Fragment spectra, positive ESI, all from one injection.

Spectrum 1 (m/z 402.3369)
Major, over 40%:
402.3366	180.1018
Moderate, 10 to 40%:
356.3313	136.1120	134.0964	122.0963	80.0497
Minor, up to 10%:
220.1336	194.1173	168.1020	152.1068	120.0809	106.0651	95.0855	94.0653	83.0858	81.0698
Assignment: C26H44NO2+; most likely C26H43NO2 as [M+H]+. No structure assigned. Observed at 13.4 min.
Fragment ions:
  80.0497 = C5H6N+
  81.0698 = C6H9+
  83.0858 = C6H11+
  94.0653 = C6H8N+
  95.0855 = C7H11+
  120.0809 = C8H10N+
  122.0963 = C8H12N+
  134.0964 = C9H12N+
  136.1120 = C9H14N+
  152.1068 = C9H14NO+
  168.1020 = C9H14NO2+
  180.1018 = C10H14NO2+
  356.3313 = C25H42N+ (loss of CH2O2)
  402.3366 = precursor

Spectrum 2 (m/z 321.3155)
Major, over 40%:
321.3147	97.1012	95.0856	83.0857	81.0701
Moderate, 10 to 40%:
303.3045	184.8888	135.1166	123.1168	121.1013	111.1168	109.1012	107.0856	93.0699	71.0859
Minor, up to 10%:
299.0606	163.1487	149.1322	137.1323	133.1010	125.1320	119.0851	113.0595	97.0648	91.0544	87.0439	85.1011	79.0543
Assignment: Composition C22H41O+; not identified further. Observed at 13.5 min.
Fragment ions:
  71.0859 = C5H11+
  79.0543 = C6H7+
  81.0701 = C6H9+
  83.0857 = C6H11+
  85.1011 = C6H13+
  91.0544 = C7H7+
  93.0699 = C7H9+
  95.0856 = C7H11+
  97.0648 = C6H9O+
  97.1012 = C7H13+
  107.0856 = C8H11+
  109.1012 = C8H13+
  111.1168 = C8H15+
  119.0851 = C9H11+
  125.1320 = C9H17+
  137.1323 = C10H17+
  149.1322 = C11H17+
  163.1487 = C12H19+
  303.3045 = C22H39+ (loss of H2O)
  321.3147 = precursor

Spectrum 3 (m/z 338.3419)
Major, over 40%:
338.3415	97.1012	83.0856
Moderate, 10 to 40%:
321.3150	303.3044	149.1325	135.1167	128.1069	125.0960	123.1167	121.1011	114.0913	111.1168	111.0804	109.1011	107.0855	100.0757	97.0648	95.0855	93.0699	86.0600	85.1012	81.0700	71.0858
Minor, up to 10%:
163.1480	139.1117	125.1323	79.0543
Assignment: Composition C22H44NO+; not identified further. Class: Fatty Acyls. Observed at 13.5 min.
Fragment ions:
  71.0858 = C5H11+
  79.0543 = C6H7+
  81.0700 = C6H9+
  83.0856 = C6H11+
  85.1012 = C6H13+
  86.0600 = C4H8NO+
  93.0699 = C7H9+
  95.0855 = C7H11+
  97.0648 = C6H9O+
  97.1012 = C7H13+
  100.0757 = C5H10NO+
  107.0855 = C8H11+
  109.1011 = C8H13+
  111.0804 = C7H11O+
  111.1168 = C8H15+
  114.0913 = C6H12NO+
  125.0960 = C8H13O+
  125.1323 = C9H17+
  128.1069 = C7H14NO+
  139.1117 = C9H15O+
  149.1325 = C11H17+
  163.1480 = C12H19+
  303.3044 = C22H39+ (loss of H2O + NH3)
  321.3150 = C22H41O+ (loss of NH3)
  338.3415 = precursor

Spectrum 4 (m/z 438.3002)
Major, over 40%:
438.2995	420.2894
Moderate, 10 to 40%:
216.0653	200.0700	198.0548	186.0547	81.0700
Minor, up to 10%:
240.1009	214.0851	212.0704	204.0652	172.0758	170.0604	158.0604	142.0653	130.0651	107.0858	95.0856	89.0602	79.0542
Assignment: Composition C28H40NO3+; not identified further. Observed at 13.5 min.
Fragment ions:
  79.0542 = C6H7+
  81.0700 = C6H9+
  95.0856 = C7H11+
  130.0651 = C9H8N+
  142.0653 = C10H8N+
  158.0604 = C10H8NO+
  170.0604 = C11H8NO+
  172.0758 = C11H10NO+
  186.0547 = C11H8NO2+
  198.0548 = C12H8NO2+
  200.0700 = C12H10NO2+
  204.0652 = C11H10NO3+
  212.0704 = C13H10NO2+
  216.0653 = C12H10NO3+
  240.1009 = C15H14NO2+
  420.2894 = C28H38NO2+ (loss of H2O)
  438.2995 = precursor

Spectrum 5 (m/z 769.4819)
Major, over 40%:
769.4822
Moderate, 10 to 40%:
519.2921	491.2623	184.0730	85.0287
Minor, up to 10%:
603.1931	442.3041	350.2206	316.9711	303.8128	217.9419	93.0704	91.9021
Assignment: No annotation. Observed at 13.5 min.

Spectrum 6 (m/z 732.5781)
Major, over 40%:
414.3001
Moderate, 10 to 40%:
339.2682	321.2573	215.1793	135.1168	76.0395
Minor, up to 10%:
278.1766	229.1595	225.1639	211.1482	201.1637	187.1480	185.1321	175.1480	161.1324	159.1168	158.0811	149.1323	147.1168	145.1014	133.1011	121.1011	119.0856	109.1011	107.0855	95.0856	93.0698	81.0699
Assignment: C44H78NO7+; most likely C44H77NO7 as [M+H]+. No structure assigned. Observed at 13.6 min.
Fragment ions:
  76.0395 = C2H6NO2+
  81.0699 = C6H9+
  93.0698 = C7H9+
  95.0856 = C7H11+
  107.0855 = C8H11+
  109.1011 = C8H13+
  119.0856 = C9H11+
  145.1014 = C11H13+
  147.1168 = C11H15+
  149.1323 = C11H17+
  158.0811 = C7H12NO3+
  159.1168 = C12H15+
  161.1324 = C12H17+
  175.1480 = C13H19+
  185.1321 = C14H17+
  187.1480 = C14H19+
  201.1637 = C15H21+
  211.1482 = C16H19+
  215.1793 = C16H23+
  225.1639 = C17H21+
  229.1595 = C16H21O+
  321.2573 = C24H33+
  339.2682 = C24H35O+
  414.3001 = C26H40NO3+
Ranked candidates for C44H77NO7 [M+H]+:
  CCCCCCC(O)CCCCCCCCCCC(=O)OC1CCC2(C)C(CCC3C2CC(O)C2(C)C(C(C)CCC(=O)NCC(=O)O)CCC32)C1 (in silico) (0.22)
  not listed (0.78)

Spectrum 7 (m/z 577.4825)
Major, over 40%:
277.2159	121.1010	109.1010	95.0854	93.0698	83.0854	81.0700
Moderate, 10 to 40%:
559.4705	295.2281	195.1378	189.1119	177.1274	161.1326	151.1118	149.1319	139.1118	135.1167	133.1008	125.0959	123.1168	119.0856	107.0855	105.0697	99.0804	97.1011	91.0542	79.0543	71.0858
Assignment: Ion formula probably C36H65O5+. This ion alone may not settle the call. Observed at 13.6 min.
Fragment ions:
  71.0858 = C5H11+
  79.0543 = C6H7+
  81.0700 = C6H9+
  83.0854 = C6H11+
  91.0542 = C7H7+
  93.0698 = C7H9+
  95.0854 = C7H11+
  97.1011 = C7H13+
  99.0804 = C6H11O+
  105.0697 = C8H9+
  107.0855 = C8H11+
  109.1010 = C8H13+
  119.0856 = C9H11+
  125.0959 = C8H13O+
  139.1118 = C9H15O+
  149.1319 = C11H17+
  151.1118 = C10H15O+
  161.1326 = C12H17+
  177.1274 = C12H17O+
  189.1119 = C9H17O4+
  195.1378 = C12H19O2+
  277.2159 = C18H29O2+
  559.4705 = C36H63O4+ (loss of H2O)

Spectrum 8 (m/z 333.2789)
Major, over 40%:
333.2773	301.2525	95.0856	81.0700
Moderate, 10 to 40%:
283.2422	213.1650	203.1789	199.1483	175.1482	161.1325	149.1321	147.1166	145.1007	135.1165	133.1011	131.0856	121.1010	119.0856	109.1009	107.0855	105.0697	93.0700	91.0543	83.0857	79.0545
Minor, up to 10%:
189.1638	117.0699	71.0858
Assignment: C22H37O2+; most likely C22H36O2 as [M+H]+. No structure assigned. Observed at 13.7 min.
Fragment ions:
  71.0858 = C5H11+
  79.0545 = C6H7+
  81.0700 = C6H9+
  83.0857 = C6H11+
  91.0543 = C7H7+
  93.0700 = C7H9+
  95.0856 = C7H11+
  105.0697 = C8H9+
  107.0855 = C8H11+
  109.1009 = C8H13+
  117.0699 = C9H9+
  119.0856 = C9H11+
  131.0856 = C10H11+
  145.1007 = C11H13+
  147.1166 = C11H15+
  149.1321 = C11H17+
  161.1325 = C12H17+
  175.1482 = C13H19+
  189.1638 = C14H21+
  203.1789 = C15H23+
  283.2422 = C21H31+ (loss of CH6O2)
  301.2525 = C21H33O+ (loss of CH4O)
  333.2773 = precursor

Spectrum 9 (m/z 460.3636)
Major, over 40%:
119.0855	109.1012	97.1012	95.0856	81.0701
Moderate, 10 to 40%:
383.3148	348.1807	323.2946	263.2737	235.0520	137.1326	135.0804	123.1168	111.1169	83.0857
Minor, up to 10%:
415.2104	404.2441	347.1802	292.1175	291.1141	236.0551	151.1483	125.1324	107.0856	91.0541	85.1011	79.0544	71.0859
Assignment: C25H50NO6+; most likely C25H46O6 as [M+NH4]+. No structure assigned. Observed at 13.7 min.
Fragment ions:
  71.0859 = C5H11+
  79.0544 = C6H7+
  81.0701 = C6H9+
  83.0857 = C6H11+
  95.0856 = C7H11+
  97.1012 = C7H13+
  107.0856 = C8H11+
  109.1012 = C8H13+
  111.1169 = C8H15+
  119.0855 = C9H11+
  125.1324 = C9H17+
  135.0804 = C9H11O+
  137.1326 = C10H17+
  151.1483 = C11H19+
  263.2737 = C19H35+
  323.2946 = C21H39O2+
  383.3148 = C23H43O4+ (loss of C2H7NO2)

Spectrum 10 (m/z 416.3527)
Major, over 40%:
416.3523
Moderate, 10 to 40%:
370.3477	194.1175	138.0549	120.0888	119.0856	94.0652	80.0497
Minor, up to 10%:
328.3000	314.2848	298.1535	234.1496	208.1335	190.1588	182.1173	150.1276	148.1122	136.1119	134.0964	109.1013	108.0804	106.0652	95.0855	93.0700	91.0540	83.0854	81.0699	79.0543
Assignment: Composition C27H46NO2+; not identified further. Observed at 13.8 min.
Fragment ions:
  79.0543 = C6H7+
  80.0497 = C5H6N+
  81.0699 = C6H9+
  83.0854 = C6H11+
  91.0540 = C7H7+
  94.0652 = C6H8N+
  95.0855 = C7H11+
  106.0652 = C7H8N+
  108.0804 = C7H10N+
  109.1013 = C8H13+
  119.0856 = C9H11+
  134.0964 = C9H12N+
  136.1119 = C9H14N+
  138.0549 = C7H8NO2+
  148.1122 = C10H14N+
  150.1276 = C10H16N+
  182.1173 = C10H16NO2+
  190.1588 = C13H20N+
  194.1175 = C11H16NO2+
  208.1335 = C12H18NO2+
  234.1496 = C14H20NO2+
  314.2848 = C22H36N+
  370.3477 = C26H44N+ (loss of CH2O2)
  416.3523 = precursor

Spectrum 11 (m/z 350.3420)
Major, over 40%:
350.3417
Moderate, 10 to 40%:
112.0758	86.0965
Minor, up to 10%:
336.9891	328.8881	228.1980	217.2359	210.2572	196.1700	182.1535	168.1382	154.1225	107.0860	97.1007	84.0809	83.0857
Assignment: C23H44NO+; most likely C23H43NO as [M+H]+. No structure assigned. Observed at 13.8 min.
Fragment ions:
  83.0857 = C6H11+
  84.0809 = C5H10N+
  86.0965 = C5H12N+
  97.1007 = C7H13+
  112.0758 = C6H10NO+
  154.1225 = C9H16NO+
  168.1382 = C10H18NO+
  182.1535 = C11H20NO+
  350.3417 = precursor

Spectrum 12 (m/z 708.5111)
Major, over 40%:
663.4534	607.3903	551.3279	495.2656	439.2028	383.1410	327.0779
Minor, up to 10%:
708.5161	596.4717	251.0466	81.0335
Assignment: No confident match or formula. Observed at 13.8 min.

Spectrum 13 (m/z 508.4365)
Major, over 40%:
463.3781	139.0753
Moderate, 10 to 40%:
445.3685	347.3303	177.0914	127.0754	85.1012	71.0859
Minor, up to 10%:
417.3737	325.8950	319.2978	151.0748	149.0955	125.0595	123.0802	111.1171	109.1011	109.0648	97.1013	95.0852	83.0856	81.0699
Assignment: Ion formula probably C31H58NO4+. Observed at 13.9 min.
Fragment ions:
  71.0859 = C5H11+
  81.0699 = C6H9+
  83.0856 = C6H11+
  85.1012 = C6H13+
  95.0852 = C7H11+
  97.1013 = C7H13+
  109.0648 = C7H9O+
  109.1011 = C8H13+
  111.1171 = C8H15+
  123.0802 = C8H11O+
  125.0595 = C7H9O2+
  127.0754 = C7H11O2+
  139.0753 = C8H11O2+
  149.0955 = C10H13O+
  177.0914 = C11H13O2+
  347.3303 = C24H43O+
  417.3737 = C28H49O2+ (loss of C3H9NO2)
  445.3685 = C29H49O3+ (loss of C2H9NO)
  463.3781 = C29H51O4+ (loss of C2H7N)

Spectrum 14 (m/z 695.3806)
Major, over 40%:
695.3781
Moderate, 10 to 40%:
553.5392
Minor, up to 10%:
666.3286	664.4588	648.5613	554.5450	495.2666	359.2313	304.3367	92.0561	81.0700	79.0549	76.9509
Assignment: Unassigned. Observed at 14.1 min.

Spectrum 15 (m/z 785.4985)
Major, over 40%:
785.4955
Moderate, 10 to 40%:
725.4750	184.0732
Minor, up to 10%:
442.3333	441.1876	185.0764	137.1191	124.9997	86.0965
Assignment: Unknown. Observed at 14.1 min.

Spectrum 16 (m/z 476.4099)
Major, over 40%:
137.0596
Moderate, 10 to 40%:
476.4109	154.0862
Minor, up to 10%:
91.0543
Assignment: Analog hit: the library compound | CCCCCCCCCCCCCCCCCCCCCC(=O)NCCc1ccc(O)c(OC)c1 | [M+H]+ | delta -14.0157 | -CH2. Ion C30H54NO3+, neutral C30H53NO3. Probably one CH2 fewer (demethylated form or lower homolog); the site is not known. Observed at 14.1 min.
Fragment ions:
  91.0543 = C7H7+
  137.0596 = C8H9O2+
  154.0862 = C8H12NO2+
  476.4109 = precursor

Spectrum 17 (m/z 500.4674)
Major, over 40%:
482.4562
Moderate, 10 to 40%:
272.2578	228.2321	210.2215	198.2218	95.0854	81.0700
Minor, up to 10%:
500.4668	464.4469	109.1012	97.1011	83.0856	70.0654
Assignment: C30H62NO4+; most likely C30H61NO4 as [M+H]+. No structure assigned. Class: Sphingolipids. Observed at 14.3 min.
Fragment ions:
  70.0654 = C4H8N+
  81.0700 = C6H9+
  83.0856 = C6H11+
  95.0854 = C7H11+
  97.1011 = C7H13+
  109.1012 = C8H13+
  198.2218 = C13H28N+
  210.2215 = C14H28N+
  228.2321 = C14H30NO+
  272.2578 = C16H34NO2+
  464.4469 = C30H58NO2+ (loss of 2 H2O)
  482.4562 = C30H60NO3+ (loss of H2O)
  500.4668 = precursor

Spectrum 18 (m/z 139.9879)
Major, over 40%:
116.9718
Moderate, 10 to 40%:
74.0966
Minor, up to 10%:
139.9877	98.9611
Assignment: Not annotated. Observed at 14.3 min.

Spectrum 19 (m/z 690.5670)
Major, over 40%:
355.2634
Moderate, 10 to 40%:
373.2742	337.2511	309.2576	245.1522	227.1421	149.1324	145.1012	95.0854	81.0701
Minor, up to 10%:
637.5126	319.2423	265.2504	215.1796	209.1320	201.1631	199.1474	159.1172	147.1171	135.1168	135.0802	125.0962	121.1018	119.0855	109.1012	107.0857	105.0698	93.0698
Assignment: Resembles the [M+NH4]+ spectrum of *OC1CCC2(C)C(CCC3C2CC(=O)C2(C)C(C(C)CCC(=O)O)CCC32)C1 with * = one 18:1 acyl chain (m/z 672.5562); the precursor differs by +H2O. That gives C42H76NO6+. The formula is firmer than the structure. Observed at 14.3 min.
Fragment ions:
  81.0701 = C6H9+
  93.0698 = C7H9+
  95.0854 = C7H11+
  105.0698 = C8H9+
  107.0857 = C8H11+
  109.1012 = C8H13+
  119.0855 = C9H11+
  125.0962 = C8H13O+
  135.0802 = C9H11O+
  145.1012 = C11H13+
  147.1171 = C11H15+
  149.1324 = C11H17+
  159.1172 = C12H15+
  199.1474 = C15H19+
  201.1631 = C15H21+
  209.1320 = C16H17+
  215.1796 = C16H23+
  227.1421 = C16H19O+
  309.2576 = C23H33+
  319.2423 = C24H31+
  355.2634 = C24H35O2+
  373.2742 = C24H37O3+

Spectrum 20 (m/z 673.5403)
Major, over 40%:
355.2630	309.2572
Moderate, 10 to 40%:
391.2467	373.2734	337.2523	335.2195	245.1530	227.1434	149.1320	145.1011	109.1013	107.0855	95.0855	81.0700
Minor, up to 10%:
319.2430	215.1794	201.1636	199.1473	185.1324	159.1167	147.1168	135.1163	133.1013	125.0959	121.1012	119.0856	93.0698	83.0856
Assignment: C42H73O6+; most likely C42H72O6 as [M+H]+. No structure assigned. Observed at 14.4 min.
Fragment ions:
  81.0700 = C6H9+
  83.0856 = C6H11+
  93.0698 = C7H9+
  95.0855 = C7H11+
  107.0855 = C8H11+
  109.1013 = C8H13+
  119.0856 = C9H11+
  125.0959 = C8H13O+
  145.1011 = C11H13+
  147.1168 = C11H15+
  149.1320 = C11H17+
  159.1167 = C12H15+
  185.1324 = C14H17+
  199.1473 = C15H19+
  201.1636 = C15H21+
  215.1794 = C16H23+
  227.1434 = C16H19O+
  245.1530 = C16H21O2+
  309.2572 = C23H33+
  319.2430 = C24H31+
  337.2523 = C24H33O+
  355.2630 = C24H35O2+
  373.2734 = C24H37O3+
  391.2467 = C23H35O5+
Ranked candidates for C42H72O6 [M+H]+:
  CCCCCCC(O)CCCCCCCCCCC(=O)OC1CCC2(C)C(CCC3C2CC(=O)C2(C)C(C(C)CCC(=O)O)CCC32)C1 (in silico) (0.09)
  CCCCCCCCC=CCCCCCCCC(=O)OC1CCC2(C)C(C1)CC(O)C1C2CC(O)C2(C)C(C(C)CCC(=O)O)CCC12 (0.03)
  not listed (0.88)

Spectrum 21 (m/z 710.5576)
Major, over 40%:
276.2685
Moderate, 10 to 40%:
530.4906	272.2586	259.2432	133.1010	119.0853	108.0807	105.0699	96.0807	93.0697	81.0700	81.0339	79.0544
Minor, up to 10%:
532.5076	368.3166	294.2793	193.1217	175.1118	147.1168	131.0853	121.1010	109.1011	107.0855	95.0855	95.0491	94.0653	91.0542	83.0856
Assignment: Composition C41H76NO8+; not identified further. Observed at 14.4 min.
Fragment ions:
  79.0544 = C6H7+
  81.0339 = C5H5O+
  81.0700 = C6H9+
  83.0856 = C6H11+
  91.0542 = C7H7+
  93.0697 = C7H9+
  94.0653 = C6H8N+
  95.0491 = C6H7O+
  95.0855 = C7H11+
  96.0807 = C6H10N+
  105.0699 = C8H9+
  107.0855 = C8H11+
  108.0807 = C7H10N+
  109.1011 = C8H13+
  119.0853 = C9H11+
  131.0853 = C10H11+
  147.1168 = C11H15+
  175.1118 = C12H15O+
  193.1217 = C12H17O2+
  272.2586 = C16H34NO2+
  276.2685 = C19H34N+
  294.2793 = C19H36NO+
  368.3166 = C22H42NO3+
  532.5076 = C35H66NO2+

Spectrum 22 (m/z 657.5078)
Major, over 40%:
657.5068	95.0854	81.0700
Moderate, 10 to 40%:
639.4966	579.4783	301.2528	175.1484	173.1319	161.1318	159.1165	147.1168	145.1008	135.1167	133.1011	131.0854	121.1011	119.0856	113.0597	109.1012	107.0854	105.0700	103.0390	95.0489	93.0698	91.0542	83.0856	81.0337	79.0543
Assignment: Formula C41H68O6 ([M+H]+), rings plus double bonds: 8. No structure assigned. Observed at 14.4 min.
Fragment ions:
  79.0543 = C6H7+
  81.0337 = C5H5O+
  81.0700 = C6H9+
  83.0856 = C6H11+
  91.0542 = C7H7+
  93.0698 = C7H9+
  95.0489 = C6H7O+
  95.0854 = C7H11+
  103.0390 = C4H7O3+
  105.0700 = C8H9+
  107.0854 = C8H11+
  109.1012 = C8H13+
  113.0597 = C6H9O2+
  119.0856 = C9H11+
  131.0854 = C10H11+
  145.1008 = C11H13+
  147.1168 = C11H15+
  159.1165 = C12H15+
  161.1318 = C12H17+
  173.1319 = C13H17+
  175.1484 = C13H19+
  301.2528 = C21H33O+
  579.4783 = C39H63O3+ (loss of C2H6O3)
  639.4966 = C41H67O5+ (loss of H2O)
  657.5068 = precursor

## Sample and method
Listed for the study as a whole: Homo sapiens, Solanum lycopersicum
Instrument: Q Exactive
Group: mixture percent fecal 1_fecal 2_tomato_serum: 100_0_0_0
Extract: 70/30 methanol/water, SPE
Material: human fecal extract
Method: C18 chromatography, positive mode, Q Exactive
Title: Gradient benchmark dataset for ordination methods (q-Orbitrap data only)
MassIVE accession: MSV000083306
